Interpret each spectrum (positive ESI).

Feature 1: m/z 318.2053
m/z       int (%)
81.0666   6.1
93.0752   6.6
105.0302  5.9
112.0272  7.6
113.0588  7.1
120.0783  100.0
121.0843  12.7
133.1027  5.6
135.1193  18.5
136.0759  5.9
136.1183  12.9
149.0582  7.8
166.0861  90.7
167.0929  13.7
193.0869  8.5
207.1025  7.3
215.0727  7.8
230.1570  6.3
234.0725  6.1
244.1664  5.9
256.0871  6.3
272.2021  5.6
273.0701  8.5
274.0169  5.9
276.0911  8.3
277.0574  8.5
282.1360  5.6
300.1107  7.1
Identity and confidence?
Composition C19H28NO3+; not identified further. Likely class: Carboxylic acids and derivatives. It comes off at 4.1 min.
Peaks:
  244.1664 C16H22NO+ loss of C3H6O2
  166.0861 C9H12NO2+
  149.0582 C9H9O2+
  136.0759 C8H10NO+
  120.0783 C8H10N+
  113.0588 C6H9O2+

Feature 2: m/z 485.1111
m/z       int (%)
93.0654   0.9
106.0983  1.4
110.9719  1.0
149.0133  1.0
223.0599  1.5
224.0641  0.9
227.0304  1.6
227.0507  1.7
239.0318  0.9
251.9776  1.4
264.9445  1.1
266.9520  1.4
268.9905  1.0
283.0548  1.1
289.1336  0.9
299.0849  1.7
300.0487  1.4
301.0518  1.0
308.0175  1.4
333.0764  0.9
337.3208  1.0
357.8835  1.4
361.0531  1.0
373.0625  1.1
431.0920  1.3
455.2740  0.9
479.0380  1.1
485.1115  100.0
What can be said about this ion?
Composition C23H21F3N2NaO3S+; not identified further. This ion alone may not settle the call. It comes off at 5.9 min.
Peaks:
  485.1115 C23H21F3N2NaO3S+ precursor
  110.9719 C2HF2OS+

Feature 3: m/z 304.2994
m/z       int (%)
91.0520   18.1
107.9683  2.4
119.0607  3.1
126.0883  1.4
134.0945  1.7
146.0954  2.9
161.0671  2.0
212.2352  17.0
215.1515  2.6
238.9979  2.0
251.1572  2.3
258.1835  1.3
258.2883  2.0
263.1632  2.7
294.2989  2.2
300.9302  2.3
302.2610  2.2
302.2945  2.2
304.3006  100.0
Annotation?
Composition C21H38N+; not identified further. Likely class: Benzene and substituted derivatives. It comes off at 10.0 min.
Peaks:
  304.3006 C21H38N+ precursor
  212.2352 C14H30N+ loss of C7H8
  134.0945 C9H12N+
  91.0520 C7H7+

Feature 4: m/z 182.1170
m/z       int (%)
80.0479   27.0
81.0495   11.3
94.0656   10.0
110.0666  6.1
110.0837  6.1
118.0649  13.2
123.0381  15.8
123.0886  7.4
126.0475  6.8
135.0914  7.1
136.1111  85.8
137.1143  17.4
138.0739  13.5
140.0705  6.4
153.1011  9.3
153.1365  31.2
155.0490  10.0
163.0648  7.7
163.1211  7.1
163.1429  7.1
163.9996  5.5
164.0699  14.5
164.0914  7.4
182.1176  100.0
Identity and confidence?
Composition C10H16NO2+; not identified further. It comes off at 3.3 min.
Peaks:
  182.1176 C10H16NO2+ precursor
  140.0705 C7H10NO2+ loss of C3H6
  136.1111 C9H14N+ loss of CH2O2
  118.0649 C8H8N+ loss of C2H8O2
  94.0656 C6H8N+ loss of C4H8O2
  80.0479 C5H6N+

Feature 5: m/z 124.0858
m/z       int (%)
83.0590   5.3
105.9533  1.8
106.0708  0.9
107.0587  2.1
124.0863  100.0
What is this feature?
Composition C6H10N3+; not identified further. It comes off at 8.8 min.
Peaks:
  124.0863 C6H10N3+ precursor
  107.0587 C6H7N2+ loss of NH3
  83.0590 C4H7N2+ loss of C2H3N

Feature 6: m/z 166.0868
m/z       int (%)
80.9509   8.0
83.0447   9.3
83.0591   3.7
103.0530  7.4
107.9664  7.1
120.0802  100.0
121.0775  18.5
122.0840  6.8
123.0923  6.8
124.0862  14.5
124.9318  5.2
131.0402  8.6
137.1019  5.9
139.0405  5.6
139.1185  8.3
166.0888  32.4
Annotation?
Ion C9H12NO2+, likely [M+H]+ of C9H11NO2; structure open. It comes off at 8.0 min.
Peaks:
  120.0802 C8H10N+ loss of CH2O2
  103.0530 C8H7+ loss of CH5NO2
Chance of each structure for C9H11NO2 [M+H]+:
  Phenylalanine, NC(Cc1ccccc1)C(=O)O (29%)
  not listed (71%)

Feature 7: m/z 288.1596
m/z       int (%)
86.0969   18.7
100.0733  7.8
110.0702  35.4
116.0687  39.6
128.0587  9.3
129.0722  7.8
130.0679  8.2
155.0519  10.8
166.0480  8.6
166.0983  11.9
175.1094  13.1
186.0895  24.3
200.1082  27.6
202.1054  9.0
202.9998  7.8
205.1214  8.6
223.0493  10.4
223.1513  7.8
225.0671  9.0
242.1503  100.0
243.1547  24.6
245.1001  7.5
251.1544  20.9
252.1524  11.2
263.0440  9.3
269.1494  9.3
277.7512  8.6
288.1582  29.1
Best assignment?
Composition C17H22NO3+; not identified further. It comes off at 3.6 min.
Peaks:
  288.1582 C17H22NO3+ precursor
  242.1503 C16H20NO+ loss of CH2O2
  205.1214 C13H17O2+ loss of C4H5NO
  186.0895 C12H12NO+
  175.1094 C12H15O+
  166.0480 C8H8NO3+
  116.0687 C5H10NO2+
  100.0733 C5H10NO+
  86.0969 C5H12N+

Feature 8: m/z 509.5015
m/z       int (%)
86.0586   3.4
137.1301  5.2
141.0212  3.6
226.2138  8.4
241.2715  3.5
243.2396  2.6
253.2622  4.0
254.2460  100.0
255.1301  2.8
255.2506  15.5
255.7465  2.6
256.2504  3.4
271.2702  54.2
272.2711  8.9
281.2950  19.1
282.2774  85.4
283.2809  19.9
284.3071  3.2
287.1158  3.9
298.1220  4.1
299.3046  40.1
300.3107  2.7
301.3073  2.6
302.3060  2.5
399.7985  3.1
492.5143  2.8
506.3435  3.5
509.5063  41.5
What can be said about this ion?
Ion C32H65N2O2+, likely [M+H]+ of C32H64N2O2; structure open. Likely class: Fatty Acyls. It comes off at 9.3 min.
Peaks:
  299.3046 C18H39N2O+
  282.2774 C18H36NO+
  281.2950 C18H37N2+
  271.2702 C16H35N2O+
  254.2460 C16H32NO+
  253.2622 C16H33N2+
  226.2138 C14H28NO+
  137.1301 C10H17+
Chance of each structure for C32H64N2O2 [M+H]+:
  N-[2-(tetradecanoylamino)ethyl]hexadecanamide, CCCCCCCCCCCCCCCC(=O)NCCNC(=O)CCCCCCCCCCCCC (50%)
  not listed (50%)

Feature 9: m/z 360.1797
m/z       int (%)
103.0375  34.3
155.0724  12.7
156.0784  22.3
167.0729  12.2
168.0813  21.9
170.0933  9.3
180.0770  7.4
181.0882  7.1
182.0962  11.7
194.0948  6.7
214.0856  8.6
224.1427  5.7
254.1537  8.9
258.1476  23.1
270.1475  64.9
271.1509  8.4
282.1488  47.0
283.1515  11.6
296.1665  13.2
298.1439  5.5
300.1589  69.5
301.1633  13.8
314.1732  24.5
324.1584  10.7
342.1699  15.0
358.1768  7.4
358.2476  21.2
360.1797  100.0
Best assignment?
Ion C20H26NO5+, likely [M+H]+ of C20H25NO5; structure open. It comes off at 3.2 min.
Peaks:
  342.1699 C20H24NO4+ loss of H2O
  324.1584 C20H22NO3+ loss of 2 H2O
  314.1732 C19H24NO3+ loss of CH2O2
  300.1589 C18H22NO3+ loss of C2H4O2
  298.1439 C18H20NO3+ loss of C2H6O2
  282.1488 C18H20NO2+ loss of C2H6O3
  270.1475 C17H20NO2+ loss of C3H6O3
  258.1476 C16H20NO2+
  254.1537 C17H20NO+
  224.1427 C16H18N+
  214.0856 C13H12NO2+
  194.0948 C14H12N+
  182.0962 C13H12N+
  156.0784 C11H10N+
  103.0375 C4H7O3+

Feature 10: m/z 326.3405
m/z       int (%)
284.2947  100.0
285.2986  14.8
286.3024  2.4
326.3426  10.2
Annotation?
Ion C21H44NO+, likely [M+H]+ of C21H43NO; structure open. Likely class: Fatty Acyls. It comes off at 7.8 min.
Peaks:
  326.3426 C21H44NO+ precursor
  284.2947 C18H38NO+ loss of C3H6
Chance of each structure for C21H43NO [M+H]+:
  N-propan-2-yloctadecanamide, CCCCCCCCCCCCCCCCCC(=O)NC(C)C (33%)
  16-methyl-N-propan-2-ylheptadecanamide, CC(C)CCCCCCCCCCCCCCC(=O)NC(C)C (3%)
  not listed (64%)

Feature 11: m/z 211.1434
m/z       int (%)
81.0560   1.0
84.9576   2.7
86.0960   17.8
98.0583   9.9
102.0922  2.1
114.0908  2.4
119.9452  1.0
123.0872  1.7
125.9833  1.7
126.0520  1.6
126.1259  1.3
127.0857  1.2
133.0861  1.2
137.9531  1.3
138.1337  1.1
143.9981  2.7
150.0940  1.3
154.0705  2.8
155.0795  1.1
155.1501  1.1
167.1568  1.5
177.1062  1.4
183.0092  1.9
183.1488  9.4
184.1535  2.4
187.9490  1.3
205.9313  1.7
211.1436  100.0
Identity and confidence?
Composition C11H19N2O2+; not identified further. Likely class: Carboxylic acids and derivatives. It comes off at 10.8 min.
Peaks:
  211.1436 C11H19N2O2+ precursor
  183.1488 C10H19N2O+ loss of CO
  155.0795 C7H11N2O2+ loss of C4H8
  127.0857 C6H11N2O+ loss of C5H8O
  126.1259 C8H16N+ loss of C3H3NO2
  114.0908 C6H12NO+ loss of C5H7NO
  102.0922 C5H12NO+
  98.0583 C5H8NO+
  86.0960 C5H12N+

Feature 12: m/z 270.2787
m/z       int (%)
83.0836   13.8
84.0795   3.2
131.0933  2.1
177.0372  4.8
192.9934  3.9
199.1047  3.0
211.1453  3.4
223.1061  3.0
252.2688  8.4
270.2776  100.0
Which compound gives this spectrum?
Composition C17H36NO+; not identified further. It comes off at 7.4 min.
Peaks:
  270.2776 C17H36NO+ precursor
  252.2688 C17H34N+ loss of H2O
  84.0795 C5H10N+
  83.0836 C6H11+

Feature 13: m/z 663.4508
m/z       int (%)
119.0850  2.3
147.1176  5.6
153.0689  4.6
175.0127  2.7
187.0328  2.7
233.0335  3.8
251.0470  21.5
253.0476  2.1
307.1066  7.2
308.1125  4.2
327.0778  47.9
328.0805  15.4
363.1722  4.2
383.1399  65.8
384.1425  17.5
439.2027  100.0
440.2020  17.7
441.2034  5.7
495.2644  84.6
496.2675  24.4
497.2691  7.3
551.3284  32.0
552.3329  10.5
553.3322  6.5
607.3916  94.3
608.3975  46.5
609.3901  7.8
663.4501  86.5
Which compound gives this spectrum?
Tris(2,4-di-tert-butylphenyl)phosphate, C42H63O4P, [M+H]+, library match (level 2). SMILES CC(C)(C)c1ccc(OP(=O)(Oc2ccc(C(C)(C)C)cc2C(C)(C)C)Oc2ccc(C(C)(C)C)cc2C(C)(C)C)c(C(C)(C)C)c1. It comes off at 9.5 min.
Peaks:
  663.4501 C42H64O4P+ precursor
  607.3916 C38H56O4P+ loss of C4H8
  551.3284 C34H48O4P+
  495.2644 C30H40O4P+
  439.2027 C26H32O4P+
  383.1399 C22H24O4P+

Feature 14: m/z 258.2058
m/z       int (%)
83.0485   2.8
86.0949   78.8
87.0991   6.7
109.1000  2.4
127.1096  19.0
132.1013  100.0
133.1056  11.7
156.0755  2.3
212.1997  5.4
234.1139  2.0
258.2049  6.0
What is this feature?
Ion C14H28NO3+, likely [M+H]+ of C14H27NO3; structure open. Likely class: Carboxylic acids and derivatives. It comes off at 3.7 min.
Peaks:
  258.2049 C14H28NO3+ precursor
  212.1997 C13H26NO+ loss of CH2O2
  132.1013 C6H14NO2+
  127.1096 C8H15O+
  86.0949 C5H12N+
Chance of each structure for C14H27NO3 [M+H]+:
  Leu-C8:0, CCCCCCCC(=O)NC(CC(C)C)C(=O)O (14%)
  3-methyl-2-(octanoylamino)pentanoic acid, CCCCCCCC(=O)NC(C(=O)O)C(C)CC (in silico) (6%)
  not listed (80%)

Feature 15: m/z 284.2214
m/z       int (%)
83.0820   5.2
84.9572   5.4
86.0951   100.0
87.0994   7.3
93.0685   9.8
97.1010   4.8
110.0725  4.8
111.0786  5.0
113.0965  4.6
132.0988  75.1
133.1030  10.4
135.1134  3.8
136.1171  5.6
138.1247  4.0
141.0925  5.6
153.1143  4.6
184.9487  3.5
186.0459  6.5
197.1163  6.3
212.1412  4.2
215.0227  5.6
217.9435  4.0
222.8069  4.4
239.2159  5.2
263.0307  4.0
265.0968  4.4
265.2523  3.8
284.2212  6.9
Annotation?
Ion C16H30NO3+, likely [M+H]+ of C16H29NO3; structure open. It comes off at 4.1 min.
Peaks:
  284.2212 C16H30NO3+ precursor
  197.1163 C11H17O3+ loss of C5H13N
  113.0965 C7H13O+
  111.0786 C7H11O+
  97.1010 C7H13+
  93.0685 C7H9+
  86.0951 C5H12N+

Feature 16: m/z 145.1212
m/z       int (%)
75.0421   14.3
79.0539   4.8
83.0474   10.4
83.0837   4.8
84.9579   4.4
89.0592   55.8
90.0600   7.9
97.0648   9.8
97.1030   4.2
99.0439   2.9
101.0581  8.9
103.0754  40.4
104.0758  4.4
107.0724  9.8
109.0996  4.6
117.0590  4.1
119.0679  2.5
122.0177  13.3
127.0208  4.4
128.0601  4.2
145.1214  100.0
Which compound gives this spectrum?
Ion C8H17O2+, likely [M+H]+ of C8H16O2; structure open. Likely class: Fatty Acyls. It comes off at 3.5 min.
Peaks:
  145.1214 C8H17O2+ precursor
  109.0996 C8H13+ loss of 2 H2O
  103.0754 C5H11O2+ loss of C3H6
  101.0581 C5H9O2+ loss of C3H8
  97.0648 C6H9O+ loss of C2H8O
  83.0837 C6H11+ loss of C2H6O2
  83.0474 C5H7O+ loss of C3H10O
  79.0539 C6H7+ loss of C2H10O2
  75.0421 C3H7O2+ loss of C5H10
Chance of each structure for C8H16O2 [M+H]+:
  octanoate, CCCCCCCC(=O)O (23%)
  6-Methylheptanoic acid, CC(C)CCCCC(=O)O (5%)
  Methyl heptanoate, CCCCCCC(=O)OC (4%)
  not listed (68%)

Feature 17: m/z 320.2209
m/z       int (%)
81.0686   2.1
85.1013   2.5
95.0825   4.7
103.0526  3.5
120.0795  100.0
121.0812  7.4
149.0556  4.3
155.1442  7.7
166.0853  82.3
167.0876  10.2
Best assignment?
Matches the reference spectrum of Phe-C10:0. Formula C19H29NO3, ion [M+H]+, structure CCCCCCCCCC(=O)NC(Cc1ccccc1)C(=O)O. It comes off at 4.5 min.
Peaks:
  166.0853 C9H12NO2+
  120.0795 C8H10N+ phenylalanine immonium
  103.0526 C8H7+
  85.1013 C6H13+
  81.0686 C6H9+

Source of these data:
Species: Escherichia coli
MS platform: maXis 4G
Material: culture supernatant
Extract: solid-phase extraction, methanol eluate
Medium: tryptic soy broth
Title: AMG Bloom Attack
